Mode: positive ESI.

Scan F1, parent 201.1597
strong (>30%): 114.091 [C6H12NO+ (loss of C4H9NO)] 113.107 [C6H13N2+ (loss of C4H8O2)] 131.118 [C6H15N2O+ (loss of C4H6O)]
medium (5-30%): 201.159 [precursor]
C10H21N2O2+; most likely C10H20N2O2 as [M+H]+. No structure assigned. It comes off at 213 s.

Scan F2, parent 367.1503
strong (>30%): 291.170 323.196 231.149 [C14H19N2O+] 271.108 [C15H15N2O3+ (loss of C2H8O4)]
medium (5-30%): 287.102 [C15H15N2O4+ (loss of C2H8O3)] 121.076 [C7H9N2+] 335.124 [C16H19N2O6+ (loss of CH4O)] 299.103 [C16H15N2O4+ (loss of CH8O3)] 153.102 [C8H13N2O+] 221.129 [C12H17N2O2+] 349.136 307.165 317.113 [C16H17N2O5+ (loss of CH6O2)] 245.094 281.092 [C16H13N2O3+ (loss of CH10O4)] 229.097 [C13H13N2O2+] 303.124 349.177 305.114 [C15H17N2O5+ (loss of C2H6O2)] 331.122 116.071 [C5H10NO2+] 189.104 321.138 350.126 285.113 243.112 [C14H15N2O2+]
weak (<5%): 197.094 215.105 257.118 332.115 257.091 136.076 [C8H10NO+] 86.096 [C5H12N+] 289.117 159.080 [C11H11O+] 187.111
C17H23N2O7+; most likely C17H22N2O7 as [M+H]+. No structure assigned. It comes off at 206 s.

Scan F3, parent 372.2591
strong (>30%): 89.060 [C4H9O2+] 133.086 [C6H13O3+] 327.201 [C14H31O8+ (loss of C2H7N)] 177.112 [C8H17O4+]
medium (5-30%): 372.261 [precursor] 239.149 [C10H23O6+] 283.175 [C12H27O7+ (loss of C4H11NO)] 221.138
weak (<5%): 337.128 354.139 355.139 86.097 328.161 87.044 319.118 326.141 107.070 291.123 195.122 337.090 148.061 355.099 172.061 309.131 228.102 354.103 230.118 273.112 131.070 130.159 84.044 309.095 291.086 249.113 103.039 102.055
C16H38NO8+; most likely C16H34O8 as [M+NH4]+. No structure assigned. Class: Organooxygen compounds. It comes off at 199 s.
Chance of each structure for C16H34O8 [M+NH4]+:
- CCOCCOCCOCCOCCOCCOCCOCCO: 0.20
- other: 0.80

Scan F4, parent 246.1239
strong (>30%): 228.113 [C13H14N3O+ (loss of H2O)] 85.028 [C4H5O2+] 246.126 [precursor] 204.113 [C11H14N3O+ (loss of C2H2O)] 86.096 [C5H12N+]
medium (5-30%): 83.060 [C4H7N2+] 87.100 104.049 [C7H6N+] 95.049 [C6H7O+] 153.091 [C9H13O2+ (loss of C4H3N3)] 187.098 [C12H13NO+•] 211.132 159.092 [C10H11N2+ (loss of C3H5NO2)] 99.044 [C5H7O2+] 200.144
weak (<5%): 211.098 228.136 173.071 151.075 229.106 193.085 188.071 169.122 165.091 94.065 228.066 218.080 154.086 109.065 202.098 202.160 186.128 151.111 229.063 144.102 187.135
4-Acetamidoantipyrine, CC(=O)Nc1c(C)n(C)n(-c2ccccc2)c1=O or a close isomer (C13H15N3O2, [M+H]+). It comes off at 203 s.
Chance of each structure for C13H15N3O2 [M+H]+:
- 4-Acetamidoantipyrine, CC(=O)Nc1c(C)n(C)n(-c2ccccc2)c1=O: 0.31
- other: 0.69

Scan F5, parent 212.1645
strong (>30%): 212.164 [precursor] 124.112 [C8H14N+ (loss of C4H8O2)]
weak (<5%): 96.081 [C6H10N+] 194.045 166.142 194.027 194.080 128.107 [C7H14NO+ (loss of C5H8O)] 166.085 93.070 [C7H9+] 170.117 124.076 194.115 152.070 135.117 95.085 152.143 194.152 123.080 138.091 176.034 126.055 81.070 166.032 152.107 166.159 148.076 177.090 82.065 170.080 139.075 149.096 97.076 142.123 110.060 142.086
C12H22NO2+; most likely C12H21NO2 as [M+H]+. No structure assigned. It comes off at 212 s.

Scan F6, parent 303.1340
strong (>30%): 303.135 [precursor]
medium (5-30%): 243.113 [C14H15N2O2+ (loss of C2H4O2)] 285.124 [C16H17N2O3+ (loss of H2O)] 271.108 [C15H15N2O3+ (loss of CH4O)]
weak (<5%): 285.088 241.133 [C15H17N2O+ (loss of CH2O3)] 259.145 [C15H19N2O2+ (loss of CO2)] 137.060 [C8H9O2+] 257.128 [C15H17N2O2+ (loss of CH2O2)] 259.109 [C14H15N2O3+ (loss of C2H4O)] 267.113 [C16H15N2O2+ (loss of 2 H2O)] 212.092 [C10H14NO4+ (loss of C6H5N)] 256.084 226.110 257.094 260.116 275.140 [C15H19N2O3+ (loss of CO)] 86.096 [C5H12N+] 215.120 244.120 239.117 [C15H15N2O+ (loss of CH2O2 + H2O)] 241.097 [C14H13N2O2+ (loss of C2H6O2)] 286.113 285.051 270.100 275.104 225.103 285.160 123.080 115.087 243.074
The ion is C16H19N2O4+. It comes off at 202 s.

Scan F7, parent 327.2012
strong (>30%): 89.060 [C4H9O2+] 133.086 [C6H13O3+]
medium (5-30%): 177.112 [C8H17O4+] 327.202 [precursor]
weak (<5%): 87.044 283.176 239.149 107.070 221.138
The ion is C14H31O8+. Class: Organooxygen compounds. It comes off at 199 s.

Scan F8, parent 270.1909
strong (>30%): 103.075 [C5H11O2+ (*CCOCCOC)] 253.165 [C11H25O6+ (loss of NH3)] 89.060 [C4H9O2+] 133.086 [C6H13O3+]
medium (5-30%): 147.101 [C7H15O3+ (*CCOCCOCCOC)] 255.089 177.112 [C8H17O4+ (loss of C3H11NO2)] 252.134 202.119 205.071 184.108 252.080 209.138 [C9H21O5+ (loss of C2H7NO)] 224.162
weak (<5%): 206.046 103.039 [C4H7O3+] 234.022 136.076 87.044 [C4H7O2+] 86.097 165.112 84.081 226.134 138.102 224.091 80.050 235.096 119.086 253.109 189.091 234.043 128.071 124.076 234.077 210.075 226.098
C11H24O6, seen as [M+NH4]+; assigned to 2,5,8,11,14-Pentaoxahexadecan-16-ol, COCCOCCOCCOCCOCCO. Class: Organooxygen compounds. It comes off at 199 s.
Chance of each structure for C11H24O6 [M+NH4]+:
- 2,5,8,11,14-Pentaoxahexadecan-16-ol, COCCOCCOCCOCCOCCO: 0.92
- other: 0.08

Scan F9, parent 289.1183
strong (>30%): 289.118 [precursor] 271.108 [C15H15N2O3+ (loss of H2O)]
medium (5-30%): 245.128 [C14H17N2O2+ (loss of CO2)]
weak (<5%): 243.113 [C14H15N2O2+ (loss of CH2O2)] 197.107 [C13H13N2+ (loss of C2H4O4)] 225.102 271.140 210.078 182.083 253.096 175.087 243.149 261.122 229.100 227.118 199.123 243.079 272.093
C15H17N2O4+; most likely C15H16N2O4 as [M+H]+. No structure assigned. It comes off at 208 s.

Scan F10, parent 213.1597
strong (>30%): 213.159 [precursor] 135.117 [C10H15+ (loss of CH6N2O2)]
medium (5-30%): 195.149 [C11H19N2O+ (loss of H2O)] 109.101 [C8H13+] 153.127 [C10H17O+ (loss of CH4N2O)] 93.070 [C7H9+] 107.085 [C8H11+] 135.080 [C9H11O+ (loss of C2H10N2O)] 195.101 177.091 167.070 99.044 [C5H7O2+] 153.091 [C9H13O2+ (loss of C2H8N2)] 149.096 [C10H13O+ (loss of CH8N2O)] 95.085 [C7H11+]
weak (<5%): 111.044 [C6H7O2+] 87.055 [C3H7N2O+] 153.055 155.070 95.049 [C6H7O+] 109.065 [C7H9O+] 167.106 [C10H15O2+ (loss of CH6N2)] 121.065 [C8H9O+ (loss of C3H12N2O)] 167.153 125.060 [C7H9O2+ (loss of C4H12N2)] 79.054 [C6H7+] 107.049 [C7H7O+] 195.062 123.080 [C8H11O+ (loss of C3H10N2O)] 149.060 169.050 86.097 140.046 135.044 140.107 121.101
The ion is C11H21N2O2+. It comes off at 201 s.

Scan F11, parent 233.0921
strong (>30%): 233.092 [precursor] 215.082 [C12H11N2O2+ (loss of H2O)]
weak (<5%): 215.117 172.075 [C11H10NO+ (loss of CH3NO2)] 187.124 205.098 177.066 169.086 187.087 215.978 174.115 191.082 216.101
C12H13N2O3+; most likely C12H12N2O3 as [M+H]+. No structure assigned. It comes off at 207 s.
Chance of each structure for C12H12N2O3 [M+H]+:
- nalidixic acid, CCn1cc(C(=O)O)c(=O)c2ccc(C)nc21: 0.25
- COc1ccc2nc3n(c(=O)c2c1)CCC3O: 0.07
- other: 0.68

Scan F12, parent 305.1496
strong (>30%): 305.151 [precursor]
medium (5-30%): 273.123 [C15H17N2O3+ (loss of CH4O)] 245.129 [C14H17N2O2+ (loss of C2H4O2)] 287.140 [C16H19N2O3+ (loss of H2O)] 287.103
weak (<5%): 261.161 259.145 255.114 [C15H15N2O2+ (loss of CH6O2)] 243.113 [C14H15N2O2+ (loss of C2H6O2)] 259.108 [C14H15N2O3+ (loss of C2H6O)] 203.081 [C11H11N2O2+] 288.138 243.150 [C15H19N2O+ (loss of CH2O3)] 245.094 161.071 [C9H9N2O+] 261.123 287.064 261.082 273.092 288.088 269.127 287.176 219.113 263.102 86.096 227.118 217.098 189.139 259.067 205.098 241.097 277.117 136.075 171.117 258.100 135.081
The ion is C16H21N2O4+. It comes off at 210 s.

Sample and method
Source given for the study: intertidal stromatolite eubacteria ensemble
Instrument: Q Exactive
Preparation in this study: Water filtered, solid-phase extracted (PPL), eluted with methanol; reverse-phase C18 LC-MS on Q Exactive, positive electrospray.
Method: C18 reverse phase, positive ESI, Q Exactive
Material: pool water (dissolved organic matter)
Setting: stromatolite barrage pool
Site: S4
Dataset: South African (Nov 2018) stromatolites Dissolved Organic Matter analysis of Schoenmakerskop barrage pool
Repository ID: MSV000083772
